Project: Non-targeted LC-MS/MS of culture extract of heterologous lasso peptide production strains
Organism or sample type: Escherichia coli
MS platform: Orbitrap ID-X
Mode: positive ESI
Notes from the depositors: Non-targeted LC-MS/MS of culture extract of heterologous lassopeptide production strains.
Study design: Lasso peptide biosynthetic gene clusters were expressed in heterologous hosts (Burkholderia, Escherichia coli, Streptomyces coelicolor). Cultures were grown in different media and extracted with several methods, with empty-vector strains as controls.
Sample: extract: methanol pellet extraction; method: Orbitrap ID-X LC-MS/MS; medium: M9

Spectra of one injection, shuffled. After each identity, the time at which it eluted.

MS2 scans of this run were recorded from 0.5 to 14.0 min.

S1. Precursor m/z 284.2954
strong (>30%): 284.2959 [C18H38NO+ (precursor)]
medium (5-30%): 57.0698 [C4H9+] 60.0808 [C3H10N+] 71.0854 [C5H11+] 72.0445 [C3H6NO+] 88.0758 [C4H10NO+] 89.0596 102.0910 [C5H12NO+] 116.1069 [C6H14NO+]
weak (<5%): 130.1233 [C7H16NO+]
S2. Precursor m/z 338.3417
strong (>30%): 69.0699 [C5H9+] 81.0698 [C6H9+] 83.0855 [C6H11+] 95.0855 [C7H11+] 97.1011 [C7H13+] 109.1012 [C8H13+] 135.1168 [C10H15+]
medium (5-30%): 67.0542 [C5H7+] 114.0913 [C6H12NO+] 121.1012 [C9H13+]
S3. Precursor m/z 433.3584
strong (>30%): 433.3580 [C30H45N2+ (precursor)]
medium (5-30%): 347.2482 [C24H31N2+] 348.2557 [C24H32N2+•] 362.2716 [C25H34N2+•] 376.2879 [C26H36N2+•]
weak (<5%): 263.1540 [C18H19N2+] 277.1706 [C19H21N2+] 291.1852 [C20H23N2+] 349.2637 [C24H33N2+] 363.2808
S4. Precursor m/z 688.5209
strong (>30%): 89.0597 [C4H9O2+] 133.0860 [C6H13O3+]
medium (5-30%): 87.0440 [C4H7O2+] 177.1124 [C8H17O4+] 503.3069 [C22H47O12+]
weak (<5%): 131.0704 [C6H11O3+] 221.1389 [C10H21O5+] 459.2810 [C20H43O11+] 547.4722 688.5203 [C34H74NO12+ (precursor)]
S5. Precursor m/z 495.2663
strong (>30%): 327.0780 [C18H16O4P+] 369.1251 [C21H22O4P+] 411.1724 [C24H28O4P+] 453.2185 [C27H34O4P+]
medium (5-30%): 89.0594 495.2652 [C30H40O4P+ (precursor)]
weak (<5%): 133.0854 453.1455
S6. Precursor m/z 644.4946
strong (>30%): 89.0596 [C4H9O2+] 133.0860 [C6H13O3+]
medium (5-30%): 87.0440 [C4H7O2+] 177.1124 [C8H17O4+] 459.2804 [C20H43O11+]
weak (<5%): 131.0704 [C6H11O3+] 221.1389 [C10H21O5+] 371.2278 [C16H35O9+] 415.2550 [C18H39O10+] 644.4932 [C32H70NO11+ (precursor)]

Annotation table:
S1 (284.2954): Composition C18H38NO+; not identified further. Possibly formed in the source. RT = 11.8 min
S2 (338.3417): Lipid FA 22:1 amide (C22H43NO, [M+H]+), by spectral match. RT = 12.4 min
S3 (433.3584): Ion formula probably C30H45N2+. RT = 12.3 min.
Structure candidates for C30H44N2 [M+H]+, most likely first: 1,2,3-trihexylphenazine, CCCCCCc1cc2nc3ccccc3nc2c(CCCCCC)c1CCCCCC: 0.04 | 2,3,4-trihexyl-1,10-phenanthroline, CCCCCCc1nc2c(ccc3cccnc32)c(CCCCCC)c1CCCCCC: 0.03 | 2,3,4,7,8,9-hexapropyl-1,10-phenanthroline, CCCc1nc2c(ccc3c(CCC)c(CCC)c(CCC)nc32)c(CCC)c1CCC: 0.03 | not listed: 0.90
S4 (688.5209): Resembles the [M+NH4]+ spectrum of Polidocanol (CCCCCCCCCCCCOCCOCCOCCOCCOCCOCCOCCOCCOCCO, m/z 600.4681); the precursor differs by +C4H8O2. Ion C34H74NO12+, neutral C34H70O12. Treat the relationship as a lead only. RT = 12.3 min
S5 (495.2663): Ion C30H40O4P+, likely [M+H]+ of C30H39O4P; structure open. RT = 11.9 min.
Structure candidates for C30H39O4P [M+H]+, most likely first: bis[2,6-di(propan-2-yl)phenyl] phenyl phosphate, CC(C)c1cccc(C(C)C)c1OP(=O)(Oc1ccccc1)Oc1c(C(C)C)cccc1C(C)C: 0.25 | bis[2,4-di(propan-2-yl)phenyl] phenyl phosphate, CC(C)c1ccc(OP(=O)(Oc2ccccc2)Oc2ccc(C(C)C)cc2C(C)C)c(C(C)C)c1: 0.13 | CC(C)c1ccc(OP(=O)(Oc2ccccc2)Oc2ccc(C(C)C)c(C(C)C)c2)cc1C(C)C (in silico): 0.03 | not listed: 0.59
S6 (644.4946): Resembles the [M+NH4]+ spectrum of Polidocanol (CCCCCCCCCCCCOCCOCCOCCOCCOCCOCCOCCOCCOCCO, m/z 600.4681); the precursor differs by +C2H4O. Likely C32H66O11, observed as [M+NH4]+. The formula is firmer than the structure. RT = 12.4 min
